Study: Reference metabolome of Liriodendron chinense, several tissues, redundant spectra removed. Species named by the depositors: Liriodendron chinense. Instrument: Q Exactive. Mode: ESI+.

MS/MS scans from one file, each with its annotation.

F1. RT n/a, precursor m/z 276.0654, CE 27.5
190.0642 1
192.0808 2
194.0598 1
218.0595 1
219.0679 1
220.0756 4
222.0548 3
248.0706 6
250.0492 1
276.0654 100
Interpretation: Ion C17H10NO3+, likely [M+H]+ of C17H9NO3; structure open. Estimated probability 1.00.
Annotated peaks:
  192.0808 C14H10N+ (loss of C3O3)
  194.0598 C13H8NO+ (loss of C4H2O2)
  218.0595 C15H8NO+ (loss of C2H2O2)
  219.0679 C15H9NO+•
  220.0756 C15H10NO+ (loss of C2O2)
  222.0548 C14H8NO2+ (loss of C3H2O)
  248.0706 C16H10NO2+ (loss of CO)
  250.0492 C15H8NO3+ (loss of C2H2)
  276.0654 precursor
Ranked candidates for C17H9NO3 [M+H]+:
  0.37 Liriodenine, O=C1c2ccccc2-c2c3c(cc4ccnc1c24)OCO3
  0.08 O=C1C=CC=c2c1cc1nccc3cc4c(c2c31)OCO4
  0.08 O=C1C=CC=c2c1cc1nccc3c4c(cc2c13)OCO4
  0.07 10H-benzo[a]acridine-2,3,9-trione, O=C1C=c2nc3ccc4c(c3cc2=CC1)=CC(=O)C(=O)C=4
  0.40 not listed

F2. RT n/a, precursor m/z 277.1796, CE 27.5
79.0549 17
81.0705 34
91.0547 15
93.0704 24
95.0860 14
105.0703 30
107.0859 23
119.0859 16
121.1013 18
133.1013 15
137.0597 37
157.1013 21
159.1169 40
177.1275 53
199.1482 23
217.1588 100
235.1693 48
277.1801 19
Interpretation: Composition C17H25O3+; not identified further. Estimated probability 1.00.
Annotated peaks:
  79.0549 C6H7+
  81.0705 C6H9+
  91.0547 C7H7+
  93.0704 C7H9+
  95.0860 C7H11+
  105.0703 C8H9+
  107.0859 C8H11+
  119.0859 C9H11+
  121.1013 C9H13+
  133.1013 C10H13+
  137.0597 C8H9O2+
  157.1013 C12H13+
  159.1169 C12H15+
  177.1275 C12H17O+
  199.1482 C15H19+ (loss of C2H6O3)
  217.1588 C15H21O+ (loss of C2H4O2)
  235.1693 C15H23O2+ (loss of C2H2O)
  277.1801 precursor

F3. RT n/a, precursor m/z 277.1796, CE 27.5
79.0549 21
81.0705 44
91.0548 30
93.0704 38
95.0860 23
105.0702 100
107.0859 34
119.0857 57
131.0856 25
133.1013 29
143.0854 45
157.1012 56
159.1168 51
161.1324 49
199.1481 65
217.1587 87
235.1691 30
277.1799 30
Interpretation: Composition C17H25O3+; not identified further. Estimated probability 1.00.
Annotated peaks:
  79.0549 C6H7+
  81.0705 C6H9+
  91.0548 C7H7+
  93.0704 C7H9+
  95.0860 C7H11+
  105.0702 C8H9+
  107.0859 C8H11+
  119.0857 C9H11+
  131.0856 C10H11+
  133.1013 C10H13+
  143.0854 C11H11+
  157.1012 C12H13+
  159.1168 C12H15+
  161.1324 C12H17+
  199.1481 C15H19+ (loss of C2H6O3)
  217.1587 C15H21O+ (loss of C2H4O2)
  235.1691 C15H23O2+ (loss of C2H2O)
  277.1799 precursor

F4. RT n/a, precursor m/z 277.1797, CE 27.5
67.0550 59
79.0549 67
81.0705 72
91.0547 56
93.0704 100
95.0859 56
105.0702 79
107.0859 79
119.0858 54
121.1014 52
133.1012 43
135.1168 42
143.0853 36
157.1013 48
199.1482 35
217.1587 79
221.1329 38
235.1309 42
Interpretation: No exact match. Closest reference: Oxandrolone, CC12COC(=O)CC1CCC1C2CCC2(C)C1CCC2(C)O ([M+H]+ 307.2268), shifted by -30.0470 (-C2H6). (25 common, 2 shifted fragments) Formula C17H24O3, [M+H]+. The scaffold is a hypothesis.
Annotated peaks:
  67.0550 C5H7+
  79.0549 C6H7+
  81.0705 C6H9+
  91.0547 C7H7+
  93.0704 C7H9+
  95.0859 C7H11+
  105.0702 C8H9+
  107.0859 C8H11+
  119.0858 C9H11+
  121.1014 C9H13+
  133.1012 C10H13+
  135.1168 C10H15+
  143.0853 C11H11+
  157.1013 C12H13+
  199.1482 C15H19+ (loss of C2H6O3)

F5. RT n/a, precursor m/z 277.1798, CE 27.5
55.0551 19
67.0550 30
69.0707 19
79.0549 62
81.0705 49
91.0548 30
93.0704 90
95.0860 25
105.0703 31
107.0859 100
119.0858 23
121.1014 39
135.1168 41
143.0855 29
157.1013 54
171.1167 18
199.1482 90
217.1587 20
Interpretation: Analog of Oxandrolone (CC12COC(=O)CC1CCC1C2CCC2(C)C1CCC2(C)O); mass difference -30.0470, -C2H6. 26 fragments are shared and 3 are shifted. Ion C17H25O3+, neutral C17H24O3. Treat the relationship as a lead only.
Annotated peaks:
  55.0551 C4H7+
  67.0550 C5H7+
  69.0707 C5H9+
  79.0549 C6H7+
  81.0705 C6H9+
  91.0548 C7H7+
  93.0704 C7H9+
  95.0860 C7H11+
  105.0703 C8H9+
  107.0859 C8H11+
  119.0858 C9H11+
  121.1014 C9H13+
  135.1168 C10H15+
  143.0855 C11H11+
  157.1013 C12H13+
  171.1167 C13H15+
  199.1482 C15H19+ (loss of C2H6O3)

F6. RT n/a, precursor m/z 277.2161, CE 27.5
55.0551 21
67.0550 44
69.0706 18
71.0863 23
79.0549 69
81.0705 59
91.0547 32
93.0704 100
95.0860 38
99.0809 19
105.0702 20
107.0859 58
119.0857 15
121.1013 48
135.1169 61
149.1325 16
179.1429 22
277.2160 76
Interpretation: Composition C18H29O2+; not identified further. Estimated probability 1.00.
Annotated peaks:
  55.0551 C4H7+
  67.0550 C5H7+
  69.0706 C5H9+
  71.0863 C5H11+
  79.0549 C6H7+
  81.0705 C6H9+
  91.0547 C7H7+
  93.0704 C7H9+
  95.0860 C7H11+
  99.0809 C6H11O+
  105.0702 C8H9+
  107.0859 C8H11+
  119.0857 C9H11+
  121.1013 C9H13+
  135.1169 C10H15+
  149.1325 C11H17+
  179.1429 C12H19O+ (loss of C6H10O)
  277.2160 precursor

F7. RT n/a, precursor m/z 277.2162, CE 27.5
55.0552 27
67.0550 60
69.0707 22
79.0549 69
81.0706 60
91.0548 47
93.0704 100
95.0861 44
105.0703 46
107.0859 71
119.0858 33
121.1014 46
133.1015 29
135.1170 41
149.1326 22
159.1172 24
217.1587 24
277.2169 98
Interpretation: Composition C18H29O2+; not identified further. Likely class: Fatty Acyls. Estimated probability 1.00.
Annotated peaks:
  55.0552 C4H7+
  67.0550 C5H7+
  69.0707 C5H9+
  79.0549 C6H7+
  81.0706 C6H9+
  91.0548 C7H7+
  93.0704 C7H9+
  95.0861 C7H11+
  105.0703 C8H9+
  107.0859 C8H11+
  119.0858 C9H11+
  121.1014 C9H13+
  133.1015 C10H13+
  135.1170 C10H15+
  149.1326 C11H17+
  159.1172 C12H15+
  217.1587 C15H21O+ (loss of C3H8O)
  277.2169 precursor

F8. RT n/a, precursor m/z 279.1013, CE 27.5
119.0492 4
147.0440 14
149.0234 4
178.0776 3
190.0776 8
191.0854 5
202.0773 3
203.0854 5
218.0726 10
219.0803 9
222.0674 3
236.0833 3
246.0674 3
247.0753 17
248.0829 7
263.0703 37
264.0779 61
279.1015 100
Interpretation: Composition C18H15O3+; not identified further. Estimated probability 0.98.
Annotated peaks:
  119.0492 C8H7O+
  147.0440 C9H7O2+
  149.0234 C8H5O3+
  190.0776 C15H10+•
  191.0854 C15H11+ (loss of C3H4O3)
  203.0854 C16H11+ (loss of C2H4O3)
  218.0726 C16H10O+•
  219.0803 C16H11O+ (loss of C2H4O2)
  247.0753 C17H11O2+ (loss of CH4O)
  248.0829 C17H12O2+•
  263.0703 C17H11O3+ (loss of CH4)
  264.0779 C17H12O3+•
  279.1015 precursor

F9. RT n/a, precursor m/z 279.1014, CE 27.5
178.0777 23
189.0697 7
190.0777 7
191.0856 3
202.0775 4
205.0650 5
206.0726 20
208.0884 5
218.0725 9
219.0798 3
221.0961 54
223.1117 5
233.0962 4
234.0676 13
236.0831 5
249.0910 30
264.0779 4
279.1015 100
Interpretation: Composition C18H15O3+; not identified further. Estimated probability 1.00.
Annotated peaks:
  178.0777 C14H10+•
  189.0697 C15H9+ (loss of C3H6O3)
  190.0777 C15H10+•
  191.0856 C15H11+ (loss of C3H4O3)
  205.0650 C15H9O+ (loss of C3H6O2)
  206.0726 C15H10O+•
  208.0884 C15H12O+•
  218.0725 C16H10O+•
  219.0798 C16H11O+ (loss of C2H4O2)
  221.0961 C16H13O+ (loss of C2H2O2)
  223.1117 C16H15O+ (loss of C2O2)
  233.0962 C17H13O+ (loss of CH2O2)
  234.0676 C16H10O2+•
  249.0910 C17H13O2+ (loss of CH2O)
  279.1015 precursor

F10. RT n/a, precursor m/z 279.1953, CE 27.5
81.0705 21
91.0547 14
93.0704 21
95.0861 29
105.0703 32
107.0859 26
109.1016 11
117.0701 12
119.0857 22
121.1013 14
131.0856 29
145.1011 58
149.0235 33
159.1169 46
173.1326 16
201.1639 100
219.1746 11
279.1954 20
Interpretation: Composition C17H27O3+; not identified further. Estimated probability 1.00.
Annotated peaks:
  81.0705 C6H9+
  91.0547 C7H7+
  93.0704 C7H9+
  95.0861 C7H11+
  105.0703 C8H9+
  107.0859 C8H11+
  109.1016 C8H13+
  117.0701 C9H9+
  119.0857 C9H11+
  121.1013 C9H13+
  131.0856 C10H11+
  145.1011 C11H13+
  159.1169 C12H15+
  173.1326 C13H17+
  201.1639 C15H21+ (loss of C2H6O3)
  219.1746 C15H23O+ (loss of C2H4O2)
  279.1954 precursor

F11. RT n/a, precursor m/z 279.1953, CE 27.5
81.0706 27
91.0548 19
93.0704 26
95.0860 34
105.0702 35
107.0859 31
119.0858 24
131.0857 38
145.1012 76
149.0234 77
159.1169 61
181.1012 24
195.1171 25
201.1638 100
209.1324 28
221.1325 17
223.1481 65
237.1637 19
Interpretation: Composition C17H27O3+; not identified further. Estimated probability 1.00.
Annotated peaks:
  81.0706 C6H9+
  91.0548 C7H7+
  93.0704 C7H9+
  95.0860 C7H11+
  105.0702 C8H9+
  107.0859 C8H11+
  119.0858 C9H11+
  131.0857 C10H11+
  145.1012 C11H13+
  159.1169 C12H15+
  181.1012 C14H13+ (loss of C3H14O3)
  195.1171 C15H15+ (loss of C2H12O3)
  201.1638 C15H21+ (loss of C2H6O3)
  209.1324 C16H17+ (loss of CH10O3)

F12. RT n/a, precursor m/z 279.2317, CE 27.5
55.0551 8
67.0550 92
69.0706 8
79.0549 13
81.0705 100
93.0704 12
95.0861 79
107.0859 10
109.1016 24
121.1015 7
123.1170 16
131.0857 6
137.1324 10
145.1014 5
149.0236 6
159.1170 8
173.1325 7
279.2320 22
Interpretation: Composition C18H31O2+; not identified further. Estimated probability 1.00.
Annotated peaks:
  55.0551 C4H7+
  67.0550 C5H7+
  69.0706 C5H9+
  79.0549 C6H7+
  81.0705 C6H9+
  93.0704 C7H9+
  95.0861 C7H11+
  107.0859 C8H11+
  109.1016 C8H13+
  121.1015 C9H13+
  123.1170 C9H15+
  131.0857 C10H11+
  137.1324 C10H17+
  145.1014 C11H13+
  279.2320 precursor
